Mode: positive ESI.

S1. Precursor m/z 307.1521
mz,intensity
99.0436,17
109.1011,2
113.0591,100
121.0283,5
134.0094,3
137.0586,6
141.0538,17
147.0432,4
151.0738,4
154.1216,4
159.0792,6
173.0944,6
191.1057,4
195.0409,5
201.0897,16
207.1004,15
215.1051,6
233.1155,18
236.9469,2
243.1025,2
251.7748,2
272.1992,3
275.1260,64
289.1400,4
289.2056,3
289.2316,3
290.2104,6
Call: Tentative composition C17H23O5+. Estimated probability 0.74. Retention time: 297 s.
Peak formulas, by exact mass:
99.0436 = C5H7O2+
113.0591 = C6H9O2+
121.0283 = C7H5O2+
137.0586 = C8H9O2+
141.0538 = C7H9O3+
147.0432 = C9H7O2+
159.0792 = C11H11O+
173.0944 = C12H13O+
201.0897 = C13H13O2+
207.1004 = C12H15O3+
215.1051 = C14H15O2+ (loss of C3H8O3)
233.1155 = C14H17O3+ (loss of C3H6O2)
275.1260 = C16H19O4+ (loss of CH4O)

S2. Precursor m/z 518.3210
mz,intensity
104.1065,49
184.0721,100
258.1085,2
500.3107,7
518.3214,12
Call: Fragments are those of a lysophosphatidylcholine. Mass fits LPC 18:3, C26H48NO7P, as [M+H]+. Retention time: 683 s.
Peak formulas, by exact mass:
104.1065 = C5H14NO+
184.0721 = C5H15NO4P+
500.3107 = C26H47NO6P+ (loss of H2O)
518.3214 = C26H49NO7P+ precursor

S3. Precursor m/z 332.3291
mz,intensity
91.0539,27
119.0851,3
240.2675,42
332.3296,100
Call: [M]+ of C23H42N: Benzyl-dimethyl-tetradecylammonium, CCCCCCCCCCCCCC[N+](C)(C)Cc1ccccc1, or an isomer much like it. Estimated probability 0.97. Retention time: 972 s.
Peak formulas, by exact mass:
91.0539 = C7H7+
119.0851 = C9H11+
240.2675 = C16H34N+ (loss of C7H8)
332.3296 = C23H42N+ precursor
Candidates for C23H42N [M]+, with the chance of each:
Benzyl-dimethyl-tetradecylammonium, CCCCCCCCCCCCCC[N+](C)(C)Cc1ccccc1: 49%
not listed: 51%

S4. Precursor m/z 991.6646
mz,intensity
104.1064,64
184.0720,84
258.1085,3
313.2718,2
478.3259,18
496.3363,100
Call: Ion formula C48H101N2O14P2+; adduct and structure open. Estimated probability 0.99. Retention time: 975 s.
Peak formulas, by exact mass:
104.1064 = C5H14NO+
184.0720 = C5H15NO4P+
478.3259 = C24H49NO6P+
496.3363 = C24H51NO7P+

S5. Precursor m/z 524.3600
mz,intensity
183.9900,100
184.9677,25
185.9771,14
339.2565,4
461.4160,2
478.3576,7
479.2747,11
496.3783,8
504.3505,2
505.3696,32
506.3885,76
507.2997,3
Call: Unknown. Retention time: 982 s.

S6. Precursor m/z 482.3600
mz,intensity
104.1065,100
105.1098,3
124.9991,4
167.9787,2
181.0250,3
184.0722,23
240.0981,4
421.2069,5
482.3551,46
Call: Lipid LPC O-16:0 (C24H52NO6P, [M+H]+), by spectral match. The isomer PC O-16:0 fits about as well. Retention time: 1104 s.
Peak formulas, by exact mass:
104.1065 = C5H14NO+
124.9991 = C2H6O4P+
181.0250 = C5H10O5P+
184.0722 = C5H15NO4P+
240.0981 = C8H19NO5P+
482.3551 = C24H53NO6P+ precursor

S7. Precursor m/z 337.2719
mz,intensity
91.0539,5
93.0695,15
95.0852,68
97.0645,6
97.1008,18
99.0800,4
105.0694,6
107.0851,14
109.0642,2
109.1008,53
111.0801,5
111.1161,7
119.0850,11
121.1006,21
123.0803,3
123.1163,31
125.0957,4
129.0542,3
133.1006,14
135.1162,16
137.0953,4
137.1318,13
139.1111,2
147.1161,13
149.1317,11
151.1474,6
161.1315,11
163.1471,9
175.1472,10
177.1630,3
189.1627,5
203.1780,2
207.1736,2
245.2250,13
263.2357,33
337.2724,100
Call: Ion formula C21H37O3+; adduct and structure open. Estimated probability 1.00. Retention time: 1127 s.
Peak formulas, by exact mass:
91.0539 = C7H7+
93.0695 = C7H9+
95.0852 = C7H11+
97.0645 = C6H9O+
97.1008 = C7H13+
99.0800 = C6H11O+
105.0694 = C8H9+
107.0851 = C8H11+
109.1008 = C8H13+
111.0801 = C7H11O+
111.1161 = C8H15+
119.0850 = C9H11+
121.1006 = C9H13+
123.0803 = C8H11O+
123.1163 = C9H15+
125.0957 = C8H13O+
133.1006 = C10H13+
135.1162 = C10H15+
137.0953 = C9H13O+
137.1318 = C10H17+
147.1161 = C11H15+
149.1317 = C11H17+
151.1474 = C11H19+
161.1315 = C12H17+
163.1471 = C12H19+
175.1472 = C13H19+
177.1630 = C13H21+
189.1627 = C14H21+
245.2250 = C18H29+ (loss of C3H8O3)
263.2357 = C18H31O+ (loss of C3H6O2)
337.2724 = C21H37O3+ precursor

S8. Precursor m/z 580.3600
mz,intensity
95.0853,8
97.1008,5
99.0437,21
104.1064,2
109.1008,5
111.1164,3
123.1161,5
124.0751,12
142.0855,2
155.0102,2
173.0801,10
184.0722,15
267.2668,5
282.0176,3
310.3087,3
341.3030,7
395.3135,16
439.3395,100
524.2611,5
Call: Ion formula C28H55NO9P+; adduct and structure open. Estimated probability 0.99. Retention time: 1292 s.
Peak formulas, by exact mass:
95.0853 = C7H11+
97.1008 = C7H13+
99.0437 = C5H7O2+
109.1008 = C8H13+
123.1161 = C9H15+
124.0751 = C7H10NO+
173.0801 = C8H13O4+
184.0722 = C5H15NO4P+
267.2668 = C18H35O+
341.3030 = C21H41O3+
395.3135 = C24H43O4+
439.3395 = C26H47O5+

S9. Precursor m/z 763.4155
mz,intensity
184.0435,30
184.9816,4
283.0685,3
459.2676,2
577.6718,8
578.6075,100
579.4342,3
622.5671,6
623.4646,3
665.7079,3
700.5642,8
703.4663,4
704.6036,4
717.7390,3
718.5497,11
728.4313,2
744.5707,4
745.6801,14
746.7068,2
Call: No annotation. Retention time: 1488 s.

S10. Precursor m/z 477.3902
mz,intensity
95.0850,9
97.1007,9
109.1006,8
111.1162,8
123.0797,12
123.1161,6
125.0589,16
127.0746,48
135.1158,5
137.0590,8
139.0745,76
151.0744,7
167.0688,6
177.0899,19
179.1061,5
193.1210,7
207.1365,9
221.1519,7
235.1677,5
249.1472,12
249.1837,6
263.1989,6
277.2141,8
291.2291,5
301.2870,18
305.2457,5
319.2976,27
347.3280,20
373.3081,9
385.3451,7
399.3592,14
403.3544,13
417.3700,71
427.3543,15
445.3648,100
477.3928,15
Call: Ion formula C30H53O4+; adduct and structure open. Estimated probability 0.99. Retention time: 1628 s.
Peak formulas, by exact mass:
95.0850 = C7H11+
97.1007 = C7H13+
109.1006 = C8H13+
111.1162 = C8H15+
123.0797 = C8H11O+
123.1161 = C9H15+
125.0589 = C7H9O2+
127.0746 = C7H11O2+
135.1158 = C10H15+
137.0590 = C8H9O2+
139.0745 = C8H11O2+
151.0744 = C9H11O2+
167.0688 = C9H11O3+
177.0899 = C11H13O2+
179.1061 = C11H15O2+
193.1210 = C12H17O2+
207.1365 = C13H19O2+
221.1519 = C14H21O2+
235.1677 = C15H23O2+
249.1472 = C15H21O3+
249.1837 = C16H25O2+
263.1989 = C17H27O2+
277.2141 = C18H29O2+
291.2291 = C19H31O2+
301.2870 = C22H37+
305.2457 = C20H33O2+
319.2976 = C22H39O+
347.3280 = C24H43O+
373.3081 = C25H41O2+
385.3451 = C27H45O+ (loss of C3H8O3)
399.3592 = C28H47O+ (loss of C2H6O3)
403.3544 = C27H47O2+ (loss of C3H6O2)
417.3700 = C28H49O2+ (loss of C2H4O2)
427.3543 = C29H47O2+ (loss of CH6O2)
445.3648 = C29H49O3+ (loss of CH4O)
477.3928 = C30H53O4+ precursor

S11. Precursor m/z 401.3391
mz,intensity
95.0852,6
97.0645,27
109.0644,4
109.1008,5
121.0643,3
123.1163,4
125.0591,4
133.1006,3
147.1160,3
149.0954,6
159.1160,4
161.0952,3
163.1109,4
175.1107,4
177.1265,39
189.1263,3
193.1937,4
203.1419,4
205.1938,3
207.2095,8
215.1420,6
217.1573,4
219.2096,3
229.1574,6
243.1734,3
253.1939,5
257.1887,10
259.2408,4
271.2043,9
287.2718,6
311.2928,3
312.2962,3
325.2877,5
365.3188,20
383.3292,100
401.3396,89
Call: [M+H]+ of C27H44O2. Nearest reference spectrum 7-alpha-hydroxy-4-cholesten-3-one, CC(C)CCCC(C)C1CCC2C3C(O)CC4=CC(=O)CCC4(C)C3CCC12C; the fit is partial, so an isomer is as likely. The isomer 7alpha-Hydroxy-4-cholesten-3-one (CC(C)CCCC(C)C1CCC2C3C(O)C=C4CC(=O)CCC4(C)C3CCC12C) fits about as well. Retention time: 1634 s.
Peak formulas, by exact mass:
95.0852 = C7H11+
97.0645 = C6H9O+
109.1008 = C8H13+
121.0643 = C8H9O+
123.1163 = C9H15+
125.0591 = C7H9O2+
149.0954 = C10H13O+
163.1109 = C11H15O+
175.1107 = C12H15O+
177.1265 = C12H17O+
189.1263 = C13H17O+
193.1937 = C14H25+
203.1419 = C14H19O+
205.1938 = C15H25+
207.2095 = C15H27+
217.1573 = C15H21O+
229.1574 = C16H21O+
257.1887 = C18H25O+
271.2043 = C19H27O+
287.2718 = C21H35+
325.2877 = C24H37+ (loss of C3H8O2)
365.3188 = C27H41+ (loss of 2 H2O)
383.3292 = C27H43O+ (loss of H2O)
401.3396 = C27H45O2+ precursor

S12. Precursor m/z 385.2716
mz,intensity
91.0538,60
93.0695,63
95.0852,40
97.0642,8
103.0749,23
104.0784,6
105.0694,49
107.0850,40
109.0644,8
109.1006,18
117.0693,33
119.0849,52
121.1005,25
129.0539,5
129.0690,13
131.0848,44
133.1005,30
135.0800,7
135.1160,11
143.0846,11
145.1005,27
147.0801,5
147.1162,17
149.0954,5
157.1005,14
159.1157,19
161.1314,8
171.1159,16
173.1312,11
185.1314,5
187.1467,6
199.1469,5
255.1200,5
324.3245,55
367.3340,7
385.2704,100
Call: Ion formula C25H37O3+; adduct and structure open. Estimated probability 1.00. Retention time: 1699 s.
Peak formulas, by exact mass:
91.0538 = C7H7+
93.0695 = C7H9+
95.0852 = C7H11+
97.0642 = C6H9O+
103.0749 = C5H11O2+
105.0694 = C8H9+
107.0850 = C8H11+
109.0644 = C7H9O+
109.1006 = C8H13+
117.0693 = C9H9+
119.0849 = C9H11+
121.1005 = C9H13+
129.0539 = C6H9O3+
129.0690 = C10H9+
131.0848 = C10H11+
133.1005 = C10H13+
135.0800 = C9H11O+
135.1160 = C10H15+
143.0846 = C11H11+
145.1005 = C11H13+
147.0801 = C10H11O+
147.1162 = C11H15+
149.0954 = C10H13O+
157.1005 = C12H13+
159.1157 = C12H15+
161.1314 = C12H17+
171.1159 = C13H15+
173.1312 = C13H17+
185.1314 = C14H17+
187.1467 = C14H19+
199.1469 = C15H19+
385.2704 = C25H37O3+ precursor

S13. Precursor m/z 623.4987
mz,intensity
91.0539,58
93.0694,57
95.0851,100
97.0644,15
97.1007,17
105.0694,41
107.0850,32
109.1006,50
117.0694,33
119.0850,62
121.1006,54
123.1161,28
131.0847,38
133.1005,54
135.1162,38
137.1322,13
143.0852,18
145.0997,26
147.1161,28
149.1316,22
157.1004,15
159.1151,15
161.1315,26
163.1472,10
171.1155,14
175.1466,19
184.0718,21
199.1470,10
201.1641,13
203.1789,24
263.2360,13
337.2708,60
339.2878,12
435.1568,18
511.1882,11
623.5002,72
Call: Ion C41H67O4+, likely [M+H-H2O]+ of C41H68O5; structure open. Likely class: Glycerolipids. Estimated probability 0.92. Retention time: 2046 s.
Peak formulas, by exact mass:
91.0539 = C7H7+
93.0694 = C7H9+
95.0851 = C7H11+
97.0644 = C6H9O+
97.1007 = C7H13+
105.0694 = C8H9+
107.0850 = C8H11+
109.1006 = C8H13+
117.0694 = C9H9+
119.0850 = C9H11+
121.1006 = C9H13+
123.1161 = C9H15+
131.0847 = C10H11+
133.1005 = C10H13+
135.1162 = C10H15+
137.1322 = C10H17+
143.0852 = C11H11+
145.0997 = C11H13+
147.1161 = C11H15+
149.1316 = C11H17+
157.1004 = C12H13+
159.1151 = C12H15+
161.1315 = C12H17+
163.1472 = C12H19+
171.1155 = C13H15+
175.1466 = C13H19+
184.0718 = C9H12O4+•
199.1470 = C15H19+
203.1789 = C15H23+
263.2360 = C18H31O+
337.2708 = C21H37O3+
339.2878 = C21H39O3+
623.5002 = C41H67O4+ precursor

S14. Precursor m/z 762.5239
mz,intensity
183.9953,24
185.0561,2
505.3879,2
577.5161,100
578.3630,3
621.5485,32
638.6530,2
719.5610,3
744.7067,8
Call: Lipid: PS 34:1 (C40H76NO10P, [M+H]+). Only the total of carbons and double bonds is known. Retention time: 2049 s.
Peak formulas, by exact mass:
577.5161 = C37H69O4+

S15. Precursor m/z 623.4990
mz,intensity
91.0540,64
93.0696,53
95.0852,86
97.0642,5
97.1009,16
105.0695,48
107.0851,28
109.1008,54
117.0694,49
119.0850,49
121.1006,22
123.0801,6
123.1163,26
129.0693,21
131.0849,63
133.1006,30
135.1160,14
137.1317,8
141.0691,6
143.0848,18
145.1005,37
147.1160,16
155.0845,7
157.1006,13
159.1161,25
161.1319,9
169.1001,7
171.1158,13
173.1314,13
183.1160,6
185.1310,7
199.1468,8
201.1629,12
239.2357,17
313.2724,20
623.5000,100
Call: Ion formula C41H67O4+; adduct and structure open. Estimated probability 0.98. Retention time: 2103 s.
Peak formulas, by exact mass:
91.0540 = C7H7+
93.0696 = C7H9+
95.0852 = C7H11+
97.0642 = C6H9O+
97.1009 = C7H13+
105.0695 = C8H9+
107.0851 = C8H11+
109.1008 = C8H13+
117.0694 = C9H9+
119.0850 = C9H11+
121.1006 = C9H13+
123.0801 = C8H11O+
123.1163 = C9H15+
129.0693 = C10H9+
131.0849 = C10H11+
133.1006 = C10H13+
135.1160 = C10H15+
137.1317 = C10H17+
141.0691 = C11H9+
143.0848 = C11H11+
145.1005 = C11H13+
147.1160 = C11H15+
155.0845 = C12H11+
157.1006 = C12H13+
159.1161 = C12H15+
161.1319 = C12H17+
169.1001 = C13H13+
171.1158 = C13H15+
173.1314 = C13H17+
183.1160 = C14H15+
185.1310 = C14H17+
199.1468 = C15H19+
201.1629 = C15H21+
239.2357 = C16H31O+
313.2724 = C19H37O3+
623.5000 = C41H67O4+ precursor

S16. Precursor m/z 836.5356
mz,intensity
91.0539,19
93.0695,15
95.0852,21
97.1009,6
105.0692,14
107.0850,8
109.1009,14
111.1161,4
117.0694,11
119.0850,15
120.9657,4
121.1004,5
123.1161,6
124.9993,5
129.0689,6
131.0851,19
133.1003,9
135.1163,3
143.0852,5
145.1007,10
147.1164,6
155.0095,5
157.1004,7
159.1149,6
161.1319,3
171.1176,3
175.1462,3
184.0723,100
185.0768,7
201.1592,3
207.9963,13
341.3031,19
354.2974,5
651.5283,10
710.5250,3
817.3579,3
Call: Ion C46H79NO10P+, likely [M+H]+ of C46H78NO10P; structure open. Estimated probability 0.95. Retention time: 2249 s.
Peak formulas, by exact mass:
91.0539 = C7H7+
93.0695 = C7H9+
95.0852 = C7H11+
97.1009 = C7H13+
105.0692 = C8H9+
107.0850 = C8H11+
109.1009 = C8H13+
111.1161 = C8H15+
117.0694 = C9H9+
119.0850 = C9H11+
121.1004 = C9H13+
123.1161 = C9H15+
124.9993 = C2H6O4P+
129.0689 = C10H9+
131.0851 = C10H11+
133.1003 = C10H13+
143.0852 = C11H11+
145.1007 = C11H13+
147.1164 = C11H15+
155.0095 = C3H8O5P+
157.1004 = C12H13+
184.0723 = C5H15NO4P+
341.3031 = C21H41O3+
354.2974 = C21H40NO3+

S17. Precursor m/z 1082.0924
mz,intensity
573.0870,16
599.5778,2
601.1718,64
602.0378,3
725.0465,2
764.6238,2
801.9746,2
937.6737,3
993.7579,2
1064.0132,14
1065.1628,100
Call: Unassigned. Retention time: 2275 s.

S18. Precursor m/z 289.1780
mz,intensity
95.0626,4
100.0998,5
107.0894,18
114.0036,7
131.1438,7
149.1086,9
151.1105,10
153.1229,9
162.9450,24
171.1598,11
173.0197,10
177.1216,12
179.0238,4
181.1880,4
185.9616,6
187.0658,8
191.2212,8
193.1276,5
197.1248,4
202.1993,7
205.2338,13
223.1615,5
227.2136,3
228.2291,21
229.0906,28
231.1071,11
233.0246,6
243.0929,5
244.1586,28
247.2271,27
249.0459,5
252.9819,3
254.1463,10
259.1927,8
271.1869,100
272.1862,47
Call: No confident match or formula. Retention time: 2379 s.

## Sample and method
Organism: Mus musculus
Instrument: LTQ Orbitrap Velos
Preparation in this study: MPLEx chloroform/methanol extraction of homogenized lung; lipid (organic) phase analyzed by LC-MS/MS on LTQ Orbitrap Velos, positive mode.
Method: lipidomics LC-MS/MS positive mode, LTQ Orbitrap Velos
Material: lung
Time: 7 days
Project: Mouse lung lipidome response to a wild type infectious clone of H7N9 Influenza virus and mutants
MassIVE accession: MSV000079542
